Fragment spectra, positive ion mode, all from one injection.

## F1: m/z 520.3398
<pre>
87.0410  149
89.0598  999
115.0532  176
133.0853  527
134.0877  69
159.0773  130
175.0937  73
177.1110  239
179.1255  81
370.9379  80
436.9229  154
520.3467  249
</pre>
C22H46O12, seen as [M+NH4]+; assigned to undecaethylene glycol, OCCOCCOCCOCCOCCOCCOCCOCCOCCOCCOCCO. Likely class: Organooxygen compounds. Estimated probability 0.93. Observed at 0.8 min.
Structure candidates for C22H46O12 [M+NH4]+, most likely first: undecaethylene glycol, OCCOCCOCCOCCOCCOCCOCCOCCOCCOCCOCCO, p=0.93; not listed, p=0.07
Annotated peaks: 89.0598 = C4H9O2+ (*CCOCCO); 115.0532 = C9H7+; 133.0853 = C6H13O3+ (*CCOCCOCCO); 177.1110 = C8H17O4+ (*CCOCCOCCOCCO)

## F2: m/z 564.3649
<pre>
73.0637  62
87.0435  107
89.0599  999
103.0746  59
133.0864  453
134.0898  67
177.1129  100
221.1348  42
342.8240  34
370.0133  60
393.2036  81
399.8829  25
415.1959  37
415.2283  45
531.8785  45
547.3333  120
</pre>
C24H50O13, seen as [M+NH4]+; assigned to dodecaethylene glycol, OCCOCCOCCOCCOCCOCCOCCOCCOCCOCCOCCOCCO. Likely class: Organooxygen compounds. Estimated probability 0.94. Observed at 0.8 min.
Structure candidates for C24H50O13 [M+NH4]+, most likely first: dodecaethylene glycol, OCCOCCOCCOCCOCCOCCOCCOCCOCCOCCOCCOCCO, p=0.94; not listed, p=0.06
Annotated peaks: 73.0637 = C4H9O+; 87.0435 = C4H7O2+; 89.0599 = C4H9O2+ (*CCOCCO); 103.0746 = C5H11O2+; 133.0864 = C6H13O3+ (*CCOCCOCCO); 177.1129 = C8H17O4+ (*CCOCCOCCOCCO); 547.3333 = C24H51O13+ loss of NH3

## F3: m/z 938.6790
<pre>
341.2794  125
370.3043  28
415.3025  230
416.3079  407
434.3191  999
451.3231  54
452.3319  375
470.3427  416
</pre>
Unassigned. Observed at 1.6 min.

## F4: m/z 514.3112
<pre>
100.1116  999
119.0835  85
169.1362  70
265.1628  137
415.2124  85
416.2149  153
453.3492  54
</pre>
Not annotated. Observed at 2.8 min.

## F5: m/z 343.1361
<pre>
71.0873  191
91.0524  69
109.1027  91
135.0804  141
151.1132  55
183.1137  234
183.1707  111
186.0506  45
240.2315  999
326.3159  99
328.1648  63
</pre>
No confident match or formula. Observed at 2.9 min.

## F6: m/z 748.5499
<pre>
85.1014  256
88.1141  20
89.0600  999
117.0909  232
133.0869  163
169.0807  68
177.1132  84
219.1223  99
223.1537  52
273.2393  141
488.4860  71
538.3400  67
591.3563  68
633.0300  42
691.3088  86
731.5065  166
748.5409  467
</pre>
Ion C36H78NO14+, likely [M+NH4]+ of C36H74O14; structure open. Likely class: Organooxygen compounds. Estimated probability 0.93. Observed at 3.0 min.
Structure candidates for C36H74O14 [M+NH4]+, most likely first: CCCCCCCCCCOCCOCCOCCOCCOCCOCCOCCOCCOCCOCCOCCOCCOCCO, p=0.38; not listed, p=0.62
Annotated peaks: 85.1014 = C6H13+; 89.0600 = C4H9O2+; 117.0909 = C6H13O2+; 219.1223 = C10H19O5+; 223.1537 = C10H23O5+; 591.3563 = C26H55O14+; 748.5409 = precursor

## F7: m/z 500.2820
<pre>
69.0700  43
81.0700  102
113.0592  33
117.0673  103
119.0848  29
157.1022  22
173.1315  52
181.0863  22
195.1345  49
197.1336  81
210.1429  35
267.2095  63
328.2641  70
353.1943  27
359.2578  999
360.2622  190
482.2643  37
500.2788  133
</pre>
lysophosphatidylethanolamine; LPE 20:5; C25H42NO7P; [M+H]+. Observed at 3.2 min.
Annotated peaks: 69.0700 = C5H9+; 81.0700 = C6H9+; 173.1315 = C13H17+; 328.2641 = C22H34NO+; 359.2578 = C23H35O3+; 500.2788 = precursor

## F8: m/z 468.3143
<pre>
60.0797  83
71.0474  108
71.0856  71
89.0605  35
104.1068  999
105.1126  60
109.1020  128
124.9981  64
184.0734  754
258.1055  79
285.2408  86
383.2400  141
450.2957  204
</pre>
Level 3: LPC 14:0 | C22H46NO7P | [M+H]+. Observed at 3.2 min.
Annotated peaks: 60.0797 = C3H10N+; 71.0856 = C5H11+; 104.1068 = C5H14NO+; 109.1020 = C8H13+; 184.0734 = C5H15NO4P+; 285.2408 = C17H33O3+; 450.2957 = C22H45NO6P+ loss of H2O

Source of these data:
Mass spectrometer: 6560 Q-TOF LC/MS
Study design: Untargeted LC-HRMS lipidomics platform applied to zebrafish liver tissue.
Run details: run type: pooled QC
Data set: Lipidomics of zebrafish liver tissues
